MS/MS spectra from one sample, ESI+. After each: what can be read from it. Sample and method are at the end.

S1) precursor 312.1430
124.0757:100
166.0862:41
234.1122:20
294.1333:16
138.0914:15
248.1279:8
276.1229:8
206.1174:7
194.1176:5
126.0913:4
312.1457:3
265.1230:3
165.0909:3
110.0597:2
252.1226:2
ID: Ion formula C15H22NO6+; adduct and structure open. (p = 0.99). Observed at 3.8 min.
Annotated peaks: 312.1457 precursor | 294.1333 C15H20NO5+ (H2O lost) | 276.1229 C15H18NO4+ (2 H2O lost) | 248.1279 C14H18NO3+ (CH2O2 + H2O lost) | 234.1122 C13H16NO3+ (C2H6O3 lost) | 206.1174 C12H16NO2+ | 194.1176 C11H16NO2+ | 166.0862 C9H12NO2+ | 138.0914 C8H12NO+ | 124.0757 C7H10NO+

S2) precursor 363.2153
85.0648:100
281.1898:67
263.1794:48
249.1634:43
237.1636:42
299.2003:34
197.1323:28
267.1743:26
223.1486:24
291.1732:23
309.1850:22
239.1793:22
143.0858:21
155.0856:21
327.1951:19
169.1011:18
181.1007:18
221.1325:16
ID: Level 4: C21H30O5 | [M+H]+. Observed at 3.7 min.
Annotated peaks: 327.1951 C21H27O3+ (2 H2O lost) | 309.1850 C21H25O2+ (3 H2O lost) | 299.2003 C20H27O2+ (CH2O2 + H2O lost) | 281.1898 C20H25O+ (CH6O4 lost) | 267.1743 C19H23O+ (C2H8O4 lost) | 263.1794 C20H23+ | 249.1634 C19H21+ | 239.1793 C18H23+ | 237.1636 C18H21+ | 197.1323 C15H17+ | 181.1007 C14H13+ | 169.1011 C13H13+ | 155.0856 C12H11+ | 143.0858 C11H11+ | 85.0648 C5H9O+

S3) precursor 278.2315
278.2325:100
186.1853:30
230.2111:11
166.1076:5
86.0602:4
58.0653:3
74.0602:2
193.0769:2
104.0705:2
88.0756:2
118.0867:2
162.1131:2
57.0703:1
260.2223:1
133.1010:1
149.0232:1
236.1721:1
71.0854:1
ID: Ion formula C14H32NO4+; adduct and structure open. Class: Organonitrogen compounds. (p = 0.97). Observed at 4.1 min.
Annotated peaks: 278.2325 precursor | 230.2111 C13H28NO2+ (CH4O2 lost) | 186.1853 C11H24NO+ (C3H8O3 lost) | 166.1076 C6H16NO4+ | 162.1131 C7H16NO3+ | 118.0867 C5H12NO2+ | 104.0705 C4H10NO2+ | 88.0756 C4H10NO+ | 86.0602 C4H8NO+ | 74.0602 C3H8NO+ | 58.0653 C3H8N+

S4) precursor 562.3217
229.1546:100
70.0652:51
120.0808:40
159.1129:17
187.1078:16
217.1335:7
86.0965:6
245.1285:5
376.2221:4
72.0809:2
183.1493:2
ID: Likely formula C28H43N5O7 ([M+H]+, ion C28H44N5O7+). (p = 1.00). Observed at 3.9 min.
Annotated peaks: 245.1285 C14H17N2O2+ | 229.1546 C11H21N2O3+ | 217.1335 C13H17N2O+ | 187.1078 C8H15N2O3+ | 159.1129 C7H15N2O2+ | 120.0808 C8H10N+ | 86.0965 C5H12N+ | 70.0652 C4H8N+

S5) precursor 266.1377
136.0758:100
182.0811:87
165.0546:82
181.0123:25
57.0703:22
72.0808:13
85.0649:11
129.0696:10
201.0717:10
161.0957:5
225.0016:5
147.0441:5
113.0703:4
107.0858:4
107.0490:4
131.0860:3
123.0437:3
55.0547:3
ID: Ion formula C14H20NO4+; adduct and structure open. Class: Carboxylic acids and derivatives. (p = 1.00). Observed at 3.8 min.
Annotated peaks: 182.0811 C9H12NO3+ (C5H8O lost) | 165.0546 C9H9O3+ | 161.0957 C11H13O+ | 147.0441 C9H7O2+ | 136.0758 C8H10NO+ | 129.0696 C10H9+ | 85.0649 C5H9O+ | 72.0808 C4H10N+ | 57.0703 C4H9+

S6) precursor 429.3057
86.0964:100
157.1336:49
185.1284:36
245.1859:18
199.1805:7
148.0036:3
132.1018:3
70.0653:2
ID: Likely formula C21H40N4O5 ([M+H]+, ion C21H41N4O5+). Class: Polypeptides. (p = 0.98). Observed at 3.8 min.
Annotated peaks: 245.1859 C12H25N2O3+ | 199.1805 C11H23N2O+ | 185.1284 C9H17N2O2+ | 157.1336 C8H17N2O+ | 86.0964 C5H12N+

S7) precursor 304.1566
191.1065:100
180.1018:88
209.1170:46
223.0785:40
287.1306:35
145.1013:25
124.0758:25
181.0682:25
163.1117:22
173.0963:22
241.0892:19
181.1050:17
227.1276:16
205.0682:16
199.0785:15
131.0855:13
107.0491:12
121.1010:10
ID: Ion formula C14H26NO4S+; adduct and structure open. (p = 0.94). Observed at 3.6 min.
Annotated peaks: 287.1306 C14H23O4S+ (NH3 lost) | 241.0892 C12H17O3S+ (C2H9NO lost) | 227.1276 C12H19O4+ (C2H7NS lost) | 223.0785 C12H15O2S+ (C2H11NO2 lost) | 209.1170 C12H17O3+ (C2H9NOS lost) | 205.0682 C12H13OS+ (C2H13NO3 lost) | 199.0785 C10H15O2S+ | 191.1065 C12H15O2+ | 180.1018 C10H14NO2+ | 173.0963 C12H13O+ | 163.1117 C11H15O+ | 145.1013 C11H13+ | 131.0855 C10H11+ | 121.1010 C9H13+ | 107.0491 C7H7O+

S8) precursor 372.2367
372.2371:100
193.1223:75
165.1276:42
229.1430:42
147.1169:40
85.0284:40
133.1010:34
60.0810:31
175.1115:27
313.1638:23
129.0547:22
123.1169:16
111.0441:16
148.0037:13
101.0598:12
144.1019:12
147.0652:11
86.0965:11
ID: CAR 12:2;O2, C19H33NO6, [M+H]+; acylcarnitine by its class-specific fragments. Only the carbons, unsaturation and extra oxygens of the chain are known. Observed at 3.9 min.
Annotated peaks: 372.2371 precursor | 313.1638 C16H25O6+ (C3H9N lost) | 229.1430 C12H21O4+ | 193.1223 C12H17O2+ | 175.1115 C12H15O+ | 165.1276 C11H17O+ | 147.1169 C11H15+ | 147.0652 C6H11O4+ | 144.1019 C7H14NO2+ | 133.1010 C10H13+ | 129.0547 C6H9O3+ | 123.1169 C9H15+ | 111.0441 C6H7O2+ | 101.0598 C5H9O2+ | 86.0965 C5H12N+ | 85.0284 C4H5O2+ | 60.0810 C3H10N+

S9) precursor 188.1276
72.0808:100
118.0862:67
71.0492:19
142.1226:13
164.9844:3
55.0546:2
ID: Likely formula C9H17NO3 ([M+H]+, ion C9H18NO3+). Class: Carboxylic acids and derivatives. (p = 0.98). Observed at 3.7 min.
Annotated peaks: 142.1226 C8H16NO+ (CH2O2 lost) | 118.0862 C5H12NO2+ (C4H6O lost) | 72.0808 C4H10N+ | 71.0492 C4H7O+
Structure candidates for C9H17NO3 [M+H]+, most likely first: 2-(butanoylamino)pentanoic acid, CCCC(=O)NC(CCC)C(=O)O, p=6% | 3-methyl-2-(2-methylpropanoylamino)butanoic acid, CC(C)C(=O)NC(C(=O)O)C(C)C, p=6% | Val-C4:0, CCCC(=O)NC(C(=O)O)C(C)C (in silico), p=4% | not listed, p=84%

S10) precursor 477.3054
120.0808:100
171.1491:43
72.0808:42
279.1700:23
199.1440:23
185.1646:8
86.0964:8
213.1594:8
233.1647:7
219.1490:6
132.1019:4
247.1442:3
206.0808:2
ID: Likely formula C25H40N4O5 ([M+H]+, ion C25H41N4O5+). (p = 0.98). Observed at 3.9 min.
Annotated peaks: 279.1700 C15H23N2O3+ | 233.1647 C14H21N2O+ | 219.1490 C13H19N2O+ | 213.1594 C11H21N2O2+ | 199.1440 C10H19N2O2+ | 185.1646 C10H21N2O+ | 171.1491 C9H19N2O+ | 132.1019 C6H14NO2+ | 120.0808 C8H10N+ | 86.0964 C5H12N+ | 72.0808 C4H10N+
Structure candidates for C25H40N4O5 [M+H]+, most likely first: CC(C)CC(NC(=O)C(NC(=O)C(N)C(C)C)C(C)C)C(=O)NC(Cc1ccccc1)C(=O)O (in silico), p=17% | not listed, p=83%

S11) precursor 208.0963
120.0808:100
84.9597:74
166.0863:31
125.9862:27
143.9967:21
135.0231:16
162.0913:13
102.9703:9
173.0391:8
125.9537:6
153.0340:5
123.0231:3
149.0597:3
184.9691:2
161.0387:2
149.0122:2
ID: N-acetylphenylalanine, CC(=O)NC(Cc1ccccc1)C(=O)O; C11H13NO3, [M+H]+. No standard was run. Class: Carboxylic acids and derivatives. (p = 0.92). Observed at 3.6 min.
Annotated peaks: 166.0863 C9H12NO2+ (C2H2O lost) | 162.0913 C10H12NO+ (CH2O2 lost) | 120.0808 C8H10N+ phenylalanine immonium
Structure candidates for C11H13NO3 [M+H]+, most likely first: N-acetylphenylalanine, CC(=O)NC(Cc1ccccc1)C(=O)O, p=92% | not listed, p=8%

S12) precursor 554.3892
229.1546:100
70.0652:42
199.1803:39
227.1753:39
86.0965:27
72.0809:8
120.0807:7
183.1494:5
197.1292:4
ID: Ion formula C28H52N5O6+; adduct and structure open. Class: Polypeptides. (p = 0.98). Observed at 3.9 min.
Annotated peaks: 229.1546 C11H21N2O3+ | 227.1753 C12H23N2O2+ | 199.1803 C11H23N2O+ | 183.1494 C10H19N2O+ | 120.0807 C8H10N+ | 86.0965 C5H12N+ | 72.0809 C4H10N+ | 70.0652 C4H8N+

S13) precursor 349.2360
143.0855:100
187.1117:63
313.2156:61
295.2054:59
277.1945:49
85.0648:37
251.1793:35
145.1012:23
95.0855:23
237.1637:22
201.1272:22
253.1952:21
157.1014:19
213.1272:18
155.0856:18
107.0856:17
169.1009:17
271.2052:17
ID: Likely formula C21H32O4 ([M+H]+, ion C21H33O4+). Class: Steroids and steroid derivatives. (p = 0.87). Observed at 3.7 min.
Annotated peaks: 313.2156 C21H29O2+ (2 H2O lost) | 295.2054 C21H27O+ (3 H2O lost) | 277.1945 C21H25+ (H8O4 lost) | 271.2052 C19H27O+ (C2H6O3 lost) | 253.1952 C19H25+ (C2H8O4 lost) | 251.1793 C19H23+ (C2H10O4 lost) | 237.1637 C18H21+ | 201.1272 C14H17O+ | 187.1117 C13H15O+ | 169.1009 C13H13+ | 157.1014 C12H13+ | 155.0856 C12H11+ | 145.1012 C11H13+ | 143.0855 C11H11+ | 107.0856 C8H11+ | 95.0855 C7H11+ | 85.0648 C5H9O+
Structure candidates for C21H32O4 [M+H]+, most likely first: CC(=O)C1CCC2C3CC(O)C4=CC(O)CCC4(C)C3C(O)CC12C, p=12% | CC(=O)C1CCC2(O)C3CC=C4CC(O)CCC4(C)C3CC(O)C12C, p=6% | CC(=O)C1CCC2C3C(O)C=C4CC(O)CCC4(C)C3C(O)CC12C, p=5% | CC(=O)C1C(O)CC2C3CC=C4CC(O)CCC4(C)C3C(O)CC21C, p=4% | not listed, p=73%

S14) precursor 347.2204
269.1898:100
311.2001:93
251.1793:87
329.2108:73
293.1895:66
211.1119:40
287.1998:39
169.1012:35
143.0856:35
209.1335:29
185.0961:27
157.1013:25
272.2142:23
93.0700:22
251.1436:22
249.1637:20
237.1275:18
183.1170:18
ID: Ion formula C21H31O4+; adduct and structure open. (p = 1.00). Observed at 4.0 min.
Annotated peaks: 329.2108 C21H29O3+ (H2O lost) | 311.2001 C21H27O2+ (2 H2O lost) | 293.1895 C21H25O+ (3 H2O lost) | 287.1998 C19H27O2+ (C2H4O2 lost) | 272.2142 C19H28O+• | 269.1898 C19H25O+ (C2H6O3 lost) | 251.1793 C19H23+ (C2H8O4 lost) | 251.1436 C18H19O+ (C3H12O3 lost) | 249.1637 C19H21+ (C2H10O4 lost) | 185.0961 C13H13O+ | 183.1170 C14H15+ | 169.1012 C13H13+ | 157.1013 C12H13+ | 143.0856 C11H11+ | 93.0700 C7H9+

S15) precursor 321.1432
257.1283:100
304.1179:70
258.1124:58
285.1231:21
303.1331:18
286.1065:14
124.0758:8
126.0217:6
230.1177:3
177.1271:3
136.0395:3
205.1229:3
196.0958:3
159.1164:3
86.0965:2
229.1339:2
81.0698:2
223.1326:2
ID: Ion formula C16H21N2O5+; adduct and structure open. (p = 1.00). Observed at 3.8 min.
Annotated peaks: 304.1179 C16H18NO5+ (NH3 lost) | 303.1331 C16H19N2O4+ (H2O lost) | 286.1065 C16H16NO4+ (H2O + NH3 lost) | 285.1231 C16H17N2O3+ (2 H2O lost) | 258.1124 C15H16NO3+ (CH5NO2 lost) | 257.1283 C15H17N2O2+ (CH2O2 + H2O lost) | 124.0758 C7H10NO+

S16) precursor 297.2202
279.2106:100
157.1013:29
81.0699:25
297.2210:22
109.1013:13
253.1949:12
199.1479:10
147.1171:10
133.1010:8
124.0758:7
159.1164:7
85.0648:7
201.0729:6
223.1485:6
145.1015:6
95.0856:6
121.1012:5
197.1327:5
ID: Ion formula C21H29O+; adduct and structure open. (p = 1.00). Observed at 4.1 min.
Annotated peaks: 297.2210 precursor | 279.2106 C21H27+ (H2O lost) | 253.1949 C19H25+ (C2H4O lost) | 223.1485 C17H19+ (C4H10O lost) | 199.1479 C15H19+ (C6H10O lost) | 197.1327 C15H17+ | 159.1164 C12H15+ | 157.1013 C12H13+ | 147.1171 C11H15+ | 145.1015 C11H13+ | 133.1010 C10H13+ | 121.1012 C9H13+ | 109.1013 C8H13+ | 95.0856 C7H11+ | 85.0648 C5H9O+ | 81.0699 C6H9+
Structure candidates, most likely first: CC(=O)C1CCC2C3=CC=C4C=CCCC4(C)C3CCC12C as [M+H]+, p=11% | CC(=O)C1CCC2=C3CC=C4CC(O)CCC4(C)C3CCC21C as [M+H-H2O]+, p=9% | CC(=O)C1CCC2C3C=CC4=CCCCC4(C)C3CC(O)C12C as [M+H-H2O]+, p=3% | not listed, p=77%

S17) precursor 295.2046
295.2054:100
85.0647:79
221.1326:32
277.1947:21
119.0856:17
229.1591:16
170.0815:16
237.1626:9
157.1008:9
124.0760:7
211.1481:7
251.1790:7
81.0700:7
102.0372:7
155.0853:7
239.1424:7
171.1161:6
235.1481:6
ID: Ion formula C21H27O+; adduct and structure open. (p = 1.00). Observed at 4.0 min.
Annotated peaks: 295.2054 precursor | 277.1947 C21H25+ (H2O lost) | 251.1790 C19H23+ (C2H4O lost) | 239.1424 C17H19O+ (C4H8 lost) | 235.1481 C18H19+ (C3H8O lost) | 229.1591 C16H21O+ (C5H6 lost) | 221.1326 C17H17+ (C4H10O lost) | 211.1481 C16H19+ (C5H8O lost) | 171.1161 C13H15+ | 157.1008 C12H13+ | 155.0853 C12H11+ | 119.0856 C9H11+ | 85.0647 C5H9O+ | 81.0700 C6H9+

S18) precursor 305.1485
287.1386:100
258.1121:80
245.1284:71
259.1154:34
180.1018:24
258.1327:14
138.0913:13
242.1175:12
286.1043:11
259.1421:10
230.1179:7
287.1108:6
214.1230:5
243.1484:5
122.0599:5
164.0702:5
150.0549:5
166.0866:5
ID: Likely formula C16H20N2O4 ([M+H]+, ion C16H21N2O4+). (p = 0.91). Observed at 3.9 min.
Annotated peaks: 287.1386 C16H19N2O3+ (H2O lost) | 258.1121 C15H16NO3+ (CH5NO lost) | 245.1284 C14H17N2O2+ (C2H4O2 lost) | 243.1484 C15H19N2O+ (CH2O3 lost) | 242.1175 C15H16NO2+ (CH5NO2 lost) | 230.1179 C14H16NO2+ (C2H5NO2 lost) | 214.1230 C14H16NO+ (C2H5NO3 lost) | 180.1018 C10H14NO2+ | 166.0866 C9H12NO2+ | 164.0702 C9H10NO2+ | 150.0549 C8H8NO2+ | 138.0913 C8H12NO+ | 122.0599 C7H8NO+
Structure candidates for C16H20N2O4 [M+H]+, most likely first: CCC1=C(C=C2NC(=O)C(CCC(=O)O)=C2C)NC(=O)C1C, p=8% | CCC1C(=O)NC(C=C2NC(=O)C(CCC(=O)O)=C2C)=C1C, p=8% | not listed, p=84%

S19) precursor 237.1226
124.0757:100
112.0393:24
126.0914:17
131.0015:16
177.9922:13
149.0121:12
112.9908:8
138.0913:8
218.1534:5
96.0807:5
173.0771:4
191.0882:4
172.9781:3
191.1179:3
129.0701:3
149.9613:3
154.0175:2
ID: Ion formula C12H17N2O3+; adduct and structure open. (p = 0.99). Observed at 3.6 min.
Annotated peaks: 138.0913 C8H12NO+ (C4H5NO2 lost) | 126.0914 C7H12NO+ | 124.0757 C7H10NO+ | 112.0393 C5H6NO2+ | 96.0807 C6H10N+

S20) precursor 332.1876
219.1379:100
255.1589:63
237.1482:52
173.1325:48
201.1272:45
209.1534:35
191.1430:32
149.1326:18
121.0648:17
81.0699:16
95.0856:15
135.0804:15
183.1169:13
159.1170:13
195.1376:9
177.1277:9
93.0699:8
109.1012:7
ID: Ion formula C16H30NO4S+; adduct and structure open. (p = 0.90). Observed at 4.1 min.
Annotated peaks: 255.1589 C14H23O4+ (C2H7NS lost) | 237.1482 C14H21O3+ (C2H9NOS lost) | 219.1379 C14H19O2+ | 209.1534 C13H21O2+ | 201.1272 C14H17O+ | 195.1376 C12H19O2+ | 191.1430 C13H19O+ | 183.1169 C14H15+ | 177.1277 C12H17O+ | 173.1325 C13H17+ | 159.1170 C12H15+ | 149.1326 C11H17+ | 135.0804 C9H11O+ | 121.0648 C8H9O+ | 109.1012 C8H13+ | 95.0856 C7H11+ | 93.0699 C7H9+ | 81.0699 C6H9+

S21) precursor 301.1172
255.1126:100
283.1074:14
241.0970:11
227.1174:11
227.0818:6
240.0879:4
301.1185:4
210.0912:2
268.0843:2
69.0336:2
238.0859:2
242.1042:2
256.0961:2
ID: Likely formula C16H16N2O4 ([M+H]+, ion C16H17N2O4+). (p = 0.85). Observed at 3.8 min.
Annotated peaks: 301.1185 precursor | 283.1074 C16H15N2O3+ (H2O lost) | 255.1126 C15H15N2O2+ (CH2O2 lost) | 241.0970 C14H13N2O2+ (C2H4O2 lost) | 227.1174 C14H15N2O+ (C2H2O3 lost) | 227.0818 C13H11N2O2+ (C3H6O2 lost)
Structure candidates for C16H16N2O4 [M+H]+, most likely first: C=CC1=C(C)C(=CC2=C(C)C(=CCC(=O)O)C(=O)N2)NC1=O (in silico), p=5% | C=CC1=C(C)C(=O)NC1=CC1=C(C)C(=CCC(=O)O)C(=O)N1 (in silico), p=5% | not listed, p=90%

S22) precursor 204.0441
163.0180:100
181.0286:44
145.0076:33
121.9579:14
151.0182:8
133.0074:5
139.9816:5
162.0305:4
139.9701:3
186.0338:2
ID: Unassigned. Observed at 3.6 min.

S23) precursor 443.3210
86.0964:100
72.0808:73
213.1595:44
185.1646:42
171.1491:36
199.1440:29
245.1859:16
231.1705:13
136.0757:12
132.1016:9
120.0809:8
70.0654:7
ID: Likely formula C22H42N4O5 ([M+H]+, ion C22H43N4O5+). Class: Polypeptides. (p = 0.98). Observed at 3.7 min.
Annotated peaks: 245.1859 C12H25N2O3+ | 231.1705 C11H23N2O3+ | 213.1595 C11H21N2O2+ | 199.1440 C10H19N2O2+ | 185.1646 C10H21N2O+ | 171.1491 C9H19N2O+ | 136.0757 C8H10NO+ | 132.1016 C6H14NO2+ | 120.0809 C8H10N+ | 86.0964 C5H12N+ | 72.0808 C4H10N+ | 70.0654 C4H8N+

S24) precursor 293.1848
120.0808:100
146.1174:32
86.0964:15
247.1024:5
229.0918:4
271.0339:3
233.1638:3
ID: Likely formula C16H24N2O3 ([M+H]+, ion C16H25N2O3+). Class: Carboxylic acids and derivatives. (p = 0.99). Observed at 3.9 min.
Annotated peaks: 146.1174 C7H16NO2+ | 120.0808 C8H10N+ | 86.0964 C5H12N+
Structure candidates for C16H24N2O3 [M+H]+, most likely first: COC(=O)C(CC(C)C)NC(=O)C(N)Cc1ccccc1, p=46% | COC(=O)C(Cc1ccccc1)NC(=O)C(N)CC(C)C, p=7% | CCC(C)C(NC(=O)C(N)Cc1ccccc1)C(=O)OC (in silico), p=3% | not listed, p=44%

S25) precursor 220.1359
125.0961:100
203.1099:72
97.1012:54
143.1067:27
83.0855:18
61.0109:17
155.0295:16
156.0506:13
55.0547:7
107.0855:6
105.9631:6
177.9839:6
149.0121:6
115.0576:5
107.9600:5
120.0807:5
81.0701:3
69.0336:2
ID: Ion formula C10H22NO2S+; adduct and structure open. (p = 0.96). Observed at 3.8 min.
Annotated peaks: 203.1099 C10H19O2S+ (NH3 lost) | 143.1067 C8H15O2+ (C2H7NS lost) | 125.0961 C8H13O+ (C2H9NOS lost) | 120.0807 C8H10N+ | 115.0576 C6H11S+ | 107.0855 C8H11+ | 97.1012 C7H13+ | 83.0855 C6H11+ | 61.0109 C2H5S+ | 55.0547 C4H7+

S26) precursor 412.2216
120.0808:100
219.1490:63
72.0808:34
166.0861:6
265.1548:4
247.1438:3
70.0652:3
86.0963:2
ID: Likely formula C23H29N3O4 ([M+H]+, ion C23H30N3O4+). (p = 1.00). Observed at 3.8 min.
Annotated peaks: 219.1490 C13H19N2O+ | 166.0861 C9H12NO2+ | 120.0808 C8H10N+ | 72.0808 C4H10N+
Structure candidates for C23H29N3O4 [M+H]+, most likely first: Val-Phe-Phe, CC(C)C(N)C(=O)NC(Cc1ccccc1)C(=O)NC(Cc1ccccc1)C(=O)O, p=30% | Phe-Val-Phe, CC(C)C(NC(=O)C(N)Cc1ccccc1)C(=O)NC(Cc1ccccc1)C(=O)O, p=4% | not listed, p=66%

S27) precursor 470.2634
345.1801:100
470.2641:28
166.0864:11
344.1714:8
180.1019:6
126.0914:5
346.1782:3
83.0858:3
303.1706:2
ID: Ion formula C26H36N3O5+; adduct and structure open. Possibly formed in the source. (p = 0.92). Observed at 3.9 min.
Annotated peaks: 470.2641 precursor | 345.1801 C19H25N2O4+ | 180.1019 C10H14NO2+ | 166.0864 C9H12NO2+ | 126.0914 C7H12NO+

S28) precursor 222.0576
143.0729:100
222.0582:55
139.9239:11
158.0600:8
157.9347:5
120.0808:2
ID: Likely formula C11H11NO2S ([M+H]+, ion C11H12NO2S+). (p = 0.80). Observed at 4.1 min.
Annotated peaks: 222.0582 precursor | 158.0600 C10H8NO+ (CH4OS lost) | 143.0729 C10H9N+•

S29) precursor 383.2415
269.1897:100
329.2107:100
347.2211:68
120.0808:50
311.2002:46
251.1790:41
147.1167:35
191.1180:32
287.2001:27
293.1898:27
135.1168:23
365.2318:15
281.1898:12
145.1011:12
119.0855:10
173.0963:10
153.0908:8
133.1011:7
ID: Formula only (level 4): ion C21H35O6+; adduct uncertain. Observed at 3.6 min.
Annotated peaks: 365.2318 C21H33O5+ (H2O lost) | 347.2211 C21H31O4+ (2 H2O lost) | 329.2107 C21H29O3+ (3 H2O lost) | 311.2002 C21H27O2+ (H8O4 lost) | 293.1898 C21H25O+ (H10O5 lost) | 287.2001 C19H27O2+ (C2H8O4 lost) | 281.1898 C20H25O+ | 269.1897 C19H25O+ | 251.1790 C19H23+ | 173.0963 C12H13O+ | 153.0908 C9H13O2+ | 147.1167 C11H15+ | 145.1011 C11H13+ | 135.1168 C10H15+ | 133.1011 C10H13+ | 119.0855 C9H11+

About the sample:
Source: Canis lupus
Instrument: Q Exactive
Preparation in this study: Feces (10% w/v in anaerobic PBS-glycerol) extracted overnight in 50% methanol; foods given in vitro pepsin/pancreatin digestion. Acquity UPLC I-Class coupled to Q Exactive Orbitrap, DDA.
Method: LC-MS/MS, Q Exactive, DDA
Material: feces
Extract: 50% methanol
Dataset: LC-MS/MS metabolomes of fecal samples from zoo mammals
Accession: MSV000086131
